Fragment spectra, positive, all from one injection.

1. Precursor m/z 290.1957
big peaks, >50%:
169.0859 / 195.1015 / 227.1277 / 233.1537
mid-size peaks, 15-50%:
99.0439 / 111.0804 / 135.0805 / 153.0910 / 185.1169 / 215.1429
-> Ion C14H28NO5+, likely [M+NH4]+ of C14H24O5; structure open. (p = 0.93). Retention time: 143 s.

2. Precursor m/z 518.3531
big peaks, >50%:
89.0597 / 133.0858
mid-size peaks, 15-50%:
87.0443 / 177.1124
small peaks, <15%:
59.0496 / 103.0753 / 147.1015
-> Ion C23H52NO11+, likely [M+NH4]+ of C23H48O11; structure open. Likely class: Organooxygen compounds. (p = 0.97). Retention time: 143 s.

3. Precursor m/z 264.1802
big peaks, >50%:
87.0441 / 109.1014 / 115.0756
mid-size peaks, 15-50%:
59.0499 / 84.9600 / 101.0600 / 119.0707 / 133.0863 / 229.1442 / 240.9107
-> Ion C12H26NO5+, likely [M+NH4]+ of C12H22O5; structure open. (p = 0.91). Retention time: 145 s.

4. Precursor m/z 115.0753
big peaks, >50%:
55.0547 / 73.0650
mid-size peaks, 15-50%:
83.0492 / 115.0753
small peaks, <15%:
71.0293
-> Composition C6H11O2+; not identified further. (p = 1.00). Retention time: 146 s.

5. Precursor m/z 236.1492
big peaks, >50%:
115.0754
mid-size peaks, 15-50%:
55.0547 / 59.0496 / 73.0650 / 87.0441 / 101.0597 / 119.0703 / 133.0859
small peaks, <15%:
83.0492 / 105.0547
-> Composition C10H22NO5+; not identified further. (p = 1.00). Retention time: 146 s.

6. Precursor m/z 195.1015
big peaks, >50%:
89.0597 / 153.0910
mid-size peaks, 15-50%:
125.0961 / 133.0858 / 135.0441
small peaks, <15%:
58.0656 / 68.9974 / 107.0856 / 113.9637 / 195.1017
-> Composition C11H15O3+; not identified further. (p = 1.00). Retention time: 147 s.

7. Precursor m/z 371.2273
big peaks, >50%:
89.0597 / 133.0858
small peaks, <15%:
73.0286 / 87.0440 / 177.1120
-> Composition C16H35O9+; not identified further. Likely class: Organooxygen compounds. (p = 0.99). Retention time: 160 s.

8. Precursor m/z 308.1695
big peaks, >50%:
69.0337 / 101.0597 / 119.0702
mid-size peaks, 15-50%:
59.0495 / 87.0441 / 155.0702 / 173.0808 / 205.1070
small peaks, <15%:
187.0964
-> Ion C13H26NO7+, likely [M+NH4]+ of C13H22O7; structure open. Likely class: Carboxylic acids and derivatives. (p = 1.00). Retention time: 160 s.
Possible structures for C13H22O7 [M+NH4]+ (probability): COC(=O)CC(C)OC(=O)CC(C)OC(=O)CC(C)O: 0.46; other: 0.54

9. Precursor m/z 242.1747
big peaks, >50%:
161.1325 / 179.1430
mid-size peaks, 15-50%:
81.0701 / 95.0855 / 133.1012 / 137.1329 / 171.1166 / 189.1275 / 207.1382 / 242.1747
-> Composition C13H24NO3+; not identified further. (p = 0.99). Retention time: 162 s.

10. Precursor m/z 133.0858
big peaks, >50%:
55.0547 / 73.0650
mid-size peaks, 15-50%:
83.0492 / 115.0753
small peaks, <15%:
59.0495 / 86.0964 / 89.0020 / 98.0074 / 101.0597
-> The ion is best explained as C6H13O3+. Retention time: 165 s.

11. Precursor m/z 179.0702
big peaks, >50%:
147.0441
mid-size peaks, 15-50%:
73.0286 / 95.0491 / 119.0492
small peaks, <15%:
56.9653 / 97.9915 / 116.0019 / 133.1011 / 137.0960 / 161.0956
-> Composition C10H11O3+; not identified further. (p = 1.00). Retention time: 167 s.

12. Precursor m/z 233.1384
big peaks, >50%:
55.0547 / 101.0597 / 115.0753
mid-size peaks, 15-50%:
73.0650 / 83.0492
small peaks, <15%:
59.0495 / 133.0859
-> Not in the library, but it fragments like Ethylene glycol diglycidyl ether (C(COCC1CO1)OCC1CO1) offset by +58.0419 = +C3H6O. Formula C11H20O5, [M+H]+. The link is tentative. Retention time: 168 s.

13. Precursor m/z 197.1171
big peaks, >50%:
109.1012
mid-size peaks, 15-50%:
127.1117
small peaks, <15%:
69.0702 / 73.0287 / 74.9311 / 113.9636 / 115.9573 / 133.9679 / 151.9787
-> Composition C11H17O3+; not identified further. (p = 0.98). Retention time: 168 s.

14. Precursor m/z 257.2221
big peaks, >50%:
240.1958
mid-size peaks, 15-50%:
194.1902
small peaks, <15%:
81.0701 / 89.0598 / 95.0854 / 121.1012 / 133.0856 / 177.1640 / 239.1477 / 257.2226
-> Best ion formula, uncertain: C14H29N2O2+. (p = 0.90). Retention time: 174 s.

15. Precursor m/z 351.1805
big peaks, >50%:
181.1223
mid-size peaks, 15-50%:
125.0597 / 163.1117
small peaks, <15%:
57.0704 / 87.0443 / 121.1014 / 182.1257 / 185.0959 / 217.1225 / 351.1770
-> Best ion formula, uncertain: C19H27O6+. (p = 0.82). Retention time: 175 s.
Possible structures for C19H26O6 [M+H]+ (probability): CC(=CC=C(O)C(=O)O)C(=O)CCC1C(=O)CCC2(C)C(O)CCC12: 0.24; other: 0.76

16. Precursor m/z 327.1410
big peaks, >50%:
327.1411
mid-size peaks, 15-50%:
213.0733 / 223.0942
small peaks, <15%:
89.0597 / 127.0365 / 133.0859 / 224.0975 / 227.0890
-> Ion C14H24NaO7+, likely [M+Na]+ of C14H24O7; structure open. (p = 0.97). Retention time: 176 s.
Possible structures for C14H24O7 [M+Na]+ (probability): CCOC(=O)CC(C)OC(=O)CC(C)OC(=O)CC(C)O: 0.23; 6-[4-(4-hydroxybutanoyloxy)butanoyloxy]hexanoic acid, O=C(O)CCCCCOC(=O)CCCOC(=O)CCCO: 0.03; other: 0.74

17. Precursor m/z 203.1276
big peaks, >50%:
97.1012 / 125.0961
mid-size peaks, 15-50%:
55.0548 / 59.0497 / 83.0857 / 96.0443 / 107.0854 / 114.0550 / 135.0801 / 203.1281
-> Ion C10H19O4+, likely [M+H]+ of C10H18O4; structure open. (p = 0.94). Retention time: 177 s.
Possible structures for C10H18O4 [M+H]+ (probability): COC(=O)CCCCCCCC(=O)O: 0.56; Sebacic acid, O=C(O)CCCCCCCCC(=O)O: 0.09; other: 0.35

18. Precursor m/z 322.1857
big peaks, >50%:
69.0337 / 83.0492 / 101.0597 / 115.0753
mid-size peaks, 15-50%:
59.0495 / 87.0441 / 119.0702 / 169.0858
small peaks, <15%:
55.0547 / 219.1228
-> Ion C14H28NO7+, likely [M+NH4]+ of C14H24O7; structure open. Likely class: Carboxylic acids and derivatives. (p = 1.00). Retention time: 177 s.
Possible structures for C14H24O7 [M+NH4]+ (probability): COC(=O)CC(C)OC(=O)CC(C)OC(=O)CC(C)OC: 0.14; CCC(CC(=O)OC(C)CC(=O)OC)OC(=O)CC(C)O (in silico): 0.03; other: 0.83

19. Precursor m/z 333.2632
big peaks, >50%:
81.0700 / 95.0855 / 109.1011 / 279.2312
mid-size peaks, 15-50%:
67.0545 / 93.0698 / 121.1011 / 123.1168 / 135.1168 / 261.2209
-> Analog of 13,14-dihydro Prostaglandin F1-alpha (CCCCCC(O)CCC1C(O)CC(O)C1CCCCCCC(=O)O); mass difference -26.0157, -C2H2. Ion C18H37O5+, neutral C18H36O5. Probably C2H2 fewer; the site is not known. The link is tentative. Retention time: 182 s.

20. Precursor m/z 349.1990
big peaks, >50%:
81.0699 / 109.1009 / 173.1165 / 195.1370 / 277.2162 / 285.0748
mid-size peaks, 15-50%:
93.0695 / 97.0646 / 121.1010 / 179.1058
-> Composition C18H30NaO5+; not identified further. Another ion of the same compound would help confirm this. (p = 0.91). Retention time: 183 s.

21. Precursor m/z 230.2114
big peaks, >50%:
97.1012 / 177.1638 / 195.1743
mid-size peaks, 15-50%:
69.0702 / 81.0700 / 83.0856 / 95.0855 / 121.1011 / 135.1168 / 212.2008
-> Composition C13H28NO2+; not identified further. Likely class: Fatty Acyls. (p = 0.99). Retention time: 186 s.

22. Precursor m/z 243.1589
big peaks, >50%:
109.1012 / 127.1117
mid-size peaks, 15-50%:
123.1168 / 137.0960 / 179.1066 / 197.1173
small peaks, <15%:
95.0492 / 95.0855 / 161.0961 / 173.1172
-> Ion C13H23O4+, likely [M+H]+ of C13H22O4; structure open. (p = 0.99). Retention time: 187 s.
Possible structures for C13H22O4 [M+H]+ (probability): CCOC(=O)CC12OC(CCC1C)C(C)(C)O2: 0.05; ethyl 3-methyl-2-(6-oxoheptyl)oxirane-2-carboxylate, CCOC(=O)C1(CCCCCC(C)=O)OC1C: 0.03; other: 0.92

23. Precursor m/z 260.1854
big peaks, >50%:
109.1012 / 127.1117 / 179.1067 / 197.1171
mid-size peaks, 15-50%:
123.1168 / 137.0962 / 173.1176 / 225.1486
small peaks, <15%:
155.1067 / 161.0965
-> Composition C13H26NO4+; not identified further. (p = 1.00). Retention time: 188 s.

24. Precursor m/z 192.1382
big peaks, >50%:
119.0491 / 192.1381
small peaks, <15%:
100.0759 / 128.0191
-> Composition C12H18NO+; not identified further. Likely class: Benzene and substituted derivatives. (p = 1.00). Retention time: 192 s.

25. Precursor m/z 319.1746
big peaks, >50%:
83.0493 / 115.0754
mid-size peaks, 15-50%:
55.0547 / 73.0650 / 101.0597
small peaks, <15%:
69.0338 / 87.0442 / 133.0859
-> Ion C15H27O7+, likely [M+H]+ of C15H26O7; structure open. (p = 0.99). Retention time: 192 s.

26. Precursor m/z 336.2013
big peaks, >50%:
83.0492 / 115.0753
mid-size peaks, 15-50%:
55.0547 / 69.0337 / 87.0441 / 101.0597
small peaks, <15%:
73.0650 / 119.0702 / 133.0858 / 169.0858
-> Ion C15H30NO7+, likely [M+NH4]+ of C15H26O7; structure open. (p = 1.00). Retention time: 194 s.

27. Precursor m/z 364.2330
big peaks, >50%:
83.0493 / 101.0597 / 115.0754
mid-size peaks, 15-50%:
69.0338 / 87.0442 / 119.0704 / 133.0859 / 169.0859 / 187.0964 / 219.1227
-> Ion C17H34NO7+, likely [M+NH4]+ of C17H30O7; structure open. (p = 0.98). Retention time: 194 s.

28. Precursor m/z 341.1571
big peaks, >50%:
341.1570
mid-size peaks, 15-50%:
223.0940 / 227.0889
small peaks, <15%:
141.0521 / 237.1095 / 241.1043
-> Ion C15H26NaO7+, likely [M+Na]+ of C15H26O7; structure open. (p = 0.98). Retention time: 194 s.

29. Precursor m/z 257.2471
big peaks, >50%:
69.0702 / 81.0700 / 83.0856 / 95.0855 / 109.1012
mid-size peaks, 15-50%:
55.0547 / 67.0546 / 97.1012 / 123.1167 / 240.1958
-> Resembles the [M+H]+ spectrum of FA 16:1 (m/z 255.2319); the precursor differs by +H2. So [M+H]+ of C16H32O2. Likely change: two more hydrogens (a reduced form). The formula is firmer than the structure. Retention time: 195 s.

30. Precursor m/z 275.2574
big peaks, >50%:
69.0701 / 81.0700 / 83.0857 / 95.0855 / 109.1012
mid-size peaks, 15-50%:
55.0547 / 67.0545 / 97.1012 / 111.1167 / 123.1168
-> Ion C16H35O3+, likely [M+H]+ of C16H34O3; structure open. (p = 0.95). Retention time: 196 s.

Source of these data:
Source given for the study: environmental samples
Instrument: Q Exactive
Study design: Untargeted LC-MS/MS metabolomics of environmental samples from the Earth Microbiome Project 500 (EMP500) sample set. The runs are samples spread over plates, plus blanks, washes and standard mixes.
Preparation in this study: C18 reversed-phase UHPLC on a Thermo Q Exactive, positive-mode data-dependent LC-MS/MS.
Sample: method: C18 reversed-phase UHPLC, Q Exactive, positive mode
Title: EMP 500 Metabolomics
Tags: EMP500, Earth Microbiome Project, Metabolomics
